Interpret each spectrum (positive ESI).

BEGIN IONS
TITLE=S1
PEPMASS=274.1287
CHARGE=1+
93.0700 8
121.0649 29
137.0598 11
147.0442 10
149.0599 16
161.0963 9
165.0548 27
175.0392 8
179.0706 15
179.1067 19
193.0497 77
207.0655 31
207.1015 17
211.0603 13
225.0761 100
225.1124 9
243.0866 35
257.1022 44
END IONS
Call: C12H20NO6+; most likely C12H16O6 as [M+NH4]+. No structure assigned. Retention time: 340 s.
Peak formulas, by exact mass: 93.0700: C7H9+ | 121.0649: C8H9O+ | 137.0598: C8H9O2+ | 147.0442: C9H7O2+ | 149.0599: C9H9O2+ | 161.0963: C11H13O+ | 165.0548: C9H9O3+ | 175.0392: C10H7O3+ loss of C2H13NO3 | 179.0706: C10H11O3+ loss of C2H9NO3 | 179.1067: C11H15O2+ loss of CH5NO4 | 193.0497: C10H9O4+ loss of C2H11NO2 | 207.0655: C11H11O4+ loss of CH9NO2 | 211.0603: C10H11O5+ loss of C2H9NO | 225.0761: C11H13O5+ loss of CH7NO | 243.0866: C11H15O6+ loss of CH5N | 257.1022: C12H17O6+ loss of NH3

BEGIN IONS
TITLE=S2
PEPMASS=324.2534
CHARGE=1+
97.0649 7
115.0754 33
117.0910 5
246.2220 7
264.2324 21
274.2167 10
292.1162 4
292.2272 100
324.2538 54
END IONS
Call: Ion formula C19H34NO3+; adduct and structure open. Retention time: 337 s.
Peak formulas, by exact mass: 97.0649: C6H9O+ | 115.0754: C6H11O2+ | 117.0910: C6H13O2+ | 246.2220: C17H28N+ loss of C2H6O3 | 264.2324: C17H30NO+ loss of C2H4O2 | 274.2167: C18H28NO+ loss of CH6O2 | 292.2272: C18H30NO2+ loss of CH4O | 324.2538: C19H34NO3+ (precursor)

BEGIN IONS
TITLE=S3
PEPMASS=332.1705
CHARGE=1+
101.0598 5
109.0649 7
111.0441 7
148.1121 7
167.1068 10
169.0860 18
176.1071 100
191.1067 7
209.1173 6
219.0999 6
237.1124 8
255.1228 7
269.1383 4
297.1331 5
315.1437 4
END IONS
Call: Ion formula C15H26NO7+; adduct and structure open. Retention time: 338 s.
Peak formulas, by exact mass: 101.0598: C5H9O2+ | 109.0649: C7H9O+ | 111.0441: C6H7O2+ | 167.1068: C10H15O2+ | 169.0860: C9H13O3+ | 176.1071: C11H14NO+ | 191.1067: C12H15O2+ | 209.1173: C12H17O3+ | 237.1124: C13H17O4+ loss of C2H9NO3 | 255.1228: C13H19O5+ loss of C2H7NO2 | 269.1383: C14H21O5+ loss of CH5NO2 | 297.1331: C15H21O6+ loss of H2O + NH3 | 315.1437: C15H23O7+ loss of NH3

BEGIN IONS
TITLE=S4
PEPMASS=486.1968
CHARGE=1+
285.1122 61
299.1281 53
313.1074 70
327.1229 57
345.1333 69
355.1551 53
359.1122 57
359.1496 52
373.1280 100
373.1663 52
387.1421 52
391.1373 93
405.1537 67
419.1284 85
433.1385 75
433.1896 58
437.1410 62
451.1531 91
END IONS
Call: Ion formula C22H32NO11+; adduct and structure open. Retention time: 335 s.
Peak formulas, by exact mass: 327.1229: C19H19O5+ | 345.1333: C19H21O6+ | 355.1551: C21H23O5+ | 359.1122: C19H19O7+ | 359.1496: C20H23O6+ | 373.1280: C20H21O7+ | 405.1537: C21H25O8+ loss of CH7NO3

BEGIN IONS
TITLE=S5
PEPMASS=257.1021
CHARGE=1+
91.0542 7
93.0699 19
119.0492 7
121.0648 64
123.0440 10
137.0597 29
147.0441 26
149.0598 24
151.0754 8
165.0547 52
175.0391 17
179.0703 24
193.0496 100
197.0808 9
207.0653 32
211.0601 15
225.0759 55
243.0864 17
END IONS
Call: Ion formula C12H17O6+; adduct and structure open. Retention time: 338 s.
Peak formulas, by exact mass: 91.0542: C7H7+ | 93.0699: C7H9+ | 119.0492: C8H7O+ | 121.0648: C8H9O+ | 123.0440: C7H7O2+ | 137.0597: C8H9O2+ | 147.0441: C9H7O2+ | 149.0598: C9H9O2+ | 151.0754: C9H11O2+ | 165.0547: C9H9O3+ loss of C3H8O3 | 175.0391: C10H7O3+ loss of C2H10O3 | 179.0703: C10H11O3+ loss of C2H6O3 | 193.0496: C10H9O4+ loss of C2H8O2 | 197.0808: C10H13O4+ loss of C2H4O2 | 207.0653: C11H11O4+ loss of CH6O2 | 211.0601: C10H11O5+ loss of C2H6O | 225.0759: C11H13O5+ loss of CH4O | 243.0864: C11H15O6+ loss of CH2

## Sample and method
Instrument: Q Exactive
Run type: standard
Material: DOM standard
Study: Moorea2021 Diel PearlJam Recharge
